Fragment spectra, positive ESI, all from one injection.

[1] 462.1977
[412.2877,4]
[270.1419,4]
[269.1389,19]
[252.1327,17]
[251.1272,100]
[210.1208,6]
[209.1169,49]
Ion C20H32NO11+, likely [M+NH4]+ of C20H28O11; structure open. Estimated probability 0.96. RT = 3.4 min.
Assigned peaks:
  209.1169 C12H17O3+
  251.1272 C14H19O4+
  269.1389 C14H21O5+ (loss of C6H11NO6)

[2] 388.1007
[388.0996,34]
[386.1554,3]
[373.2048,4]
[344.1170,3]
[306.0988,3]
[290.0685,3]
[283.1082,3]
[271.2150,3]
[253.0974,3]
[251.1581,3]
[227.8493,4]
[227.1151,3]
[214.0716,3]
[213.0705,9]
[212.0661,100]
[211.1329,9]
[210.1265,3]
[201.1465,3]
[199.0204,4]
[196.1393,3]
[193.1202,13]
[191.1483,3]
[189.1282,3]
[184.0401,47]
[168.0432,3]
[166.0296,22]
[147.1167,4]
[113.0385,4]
Ion C17H19NNaO8+, likely [M+Na]+ of C17H19NO8; structure open. This ion alone may not settle the call. Estimated probability 0.93. RT = 2.8 min.
Assigned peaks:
  147.1167 C11H15+
  184.0401 C11H6NO2+
  199.0204 C6H8NaO6+ (loss of C11H11NO2)
  212.0661 C11H11NNaO2+ (loss of C6H8O6)
  388.0996 precursor

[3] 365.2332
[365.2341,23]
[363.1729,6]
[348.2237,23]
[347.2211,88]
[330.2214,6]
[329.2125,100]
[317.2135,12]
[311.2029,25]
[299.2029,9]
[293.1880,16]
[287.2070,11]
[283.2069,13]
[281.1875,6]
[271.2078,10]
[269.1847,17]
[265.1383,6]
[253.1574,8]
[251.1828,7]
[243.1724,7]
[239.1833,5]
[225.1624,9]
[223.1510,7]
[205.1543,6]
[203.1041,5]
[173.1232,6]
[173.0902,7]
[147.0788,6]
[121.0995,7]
Ion C21H33O5+, likely [M+H]+ of C21H32O5; structure open. Class: Steroids and steroid derivatives. Estimated probability 0.93. RT = 3.0 min.
Candidates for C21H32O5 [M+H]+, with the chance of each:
  Tetrahydrocortisone, CC12CCC(O)CC1CCC1C2C(=O)CC2(C)C1CCC2(O)C(=O)CO, p=46%
  18-Hydroxy-11-dehydrotetrahydrocorticosterone, CC12CCC(O)CC1CCC1C2C(=O)CC2(CO)C(C(=O)CO)CCC12, p=7%
  other, p=47%
Assigned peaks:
  121.0995 C9H13+
  147.0788 C10H11O+
  203.1041 C13H15O2+ (loss of C8H18O3)
  223.1510 C10H23O5+ (loss of C11H10)
  243.1724 C17H23O+ (loss of C4H10O4)
  251.1828 C12H27O5+ (loss of C9H6)
  253.1574 C18H21O+ (loss of C3H12O4)
  281.1875 C20H25O+ (loss of CH8O4)
  283.2069 C20H27O+ (loss of CH6O4)
  293.1880 C21H25O+ (loss of H8O4)
  329.2125 C21H29O3+ (loss of 2 H2O)
  347.2211 C21H31O4+ (loss of H2O)
  365.2341 precursor

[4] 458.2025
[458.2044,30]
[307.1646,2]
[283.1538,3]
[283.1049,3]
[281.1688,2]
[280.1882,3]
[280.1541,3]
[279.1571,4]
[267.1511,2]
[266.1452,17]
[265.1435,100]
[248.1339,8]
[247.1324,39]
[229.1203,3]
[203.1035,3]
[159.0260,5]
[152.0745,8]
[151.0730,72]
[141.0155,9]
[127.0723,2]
Ion C21H32NO10+, likely [M+NH4]+ of C21H28O10; structure open. Estimated probability 0.96. RT = 2.9 min.
Candidates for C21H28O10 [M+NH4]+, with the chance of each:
  gamma-CEHC glucuronide, Cc1c(OC2OC(C(=O)O)C(O)C(O)C2O)cc2c(c1C)OC(C)(CCC(=O)O)CC2, p=45%
  other, p=55%
Assigned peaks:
  151.0730 C9H11O2+
  247.1324 C15H19O3+
  265.1435 C15H21O4+ (loss of C6H11NO6)
  458.2044 precursor

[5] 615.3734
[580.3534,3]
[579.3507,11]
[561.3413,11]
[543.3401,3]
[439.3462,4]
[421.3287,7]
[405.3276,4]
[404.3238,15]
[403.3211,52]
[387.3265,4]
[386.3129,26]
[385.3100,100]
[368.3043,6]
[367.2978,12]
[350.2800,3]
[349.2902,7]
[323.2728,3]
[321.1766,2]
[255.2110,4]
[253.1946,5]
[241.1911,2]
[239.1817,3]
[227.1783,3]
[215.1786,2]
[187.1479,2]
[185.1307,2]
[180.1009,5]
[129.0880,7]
Ion C32H55O11+, likely [M+H]+ of C32H54O11; structure open. Estimated probability 0.96. RT = 3.4 min.
Assigned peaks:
  253.1946 C19H25+
  349.2902 C19H41O5+
  385.3100 C26H41O2+
  403.3211 C26H43O3+
  421.3287 C26H45O4+ (loss of C6H10O7)
  561.3413 C32H49O8+ (loss of 3 H2O)
  579.3507 C32H51O9+ (loss of 2 H2O)

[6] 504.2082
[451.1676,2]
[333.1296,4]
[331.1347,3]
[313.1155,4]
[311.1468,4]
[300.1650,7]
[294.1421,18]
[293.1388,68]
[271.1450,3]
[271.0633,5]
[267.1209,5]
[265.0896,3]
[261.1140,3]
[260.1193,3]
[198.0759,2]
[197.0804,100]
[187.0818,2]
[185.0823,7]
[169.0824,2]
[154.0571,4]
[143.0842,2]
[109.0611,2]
Ion C22H34NO12+, likely [M+NH4]+ of C22H30O12; structure open. Estimated probability 0.92. RT = 2.8 min.
Assigned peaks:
  197.0804 C10H13O4+
  267.1209 C14H19O5+
  271.0633 C8H15O10+
  293.1388 C16H21O5+
  300.1650 C11H26NO8+

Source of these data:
Organism: Homo sapiens
Acquired on: maXis
Study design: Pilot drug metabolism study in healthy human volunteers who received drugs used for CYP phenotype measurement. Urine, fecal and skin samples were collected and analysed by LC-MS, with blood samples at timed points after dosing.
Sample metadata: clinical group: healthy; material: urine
Dataset: DrugMetabolism
Accession: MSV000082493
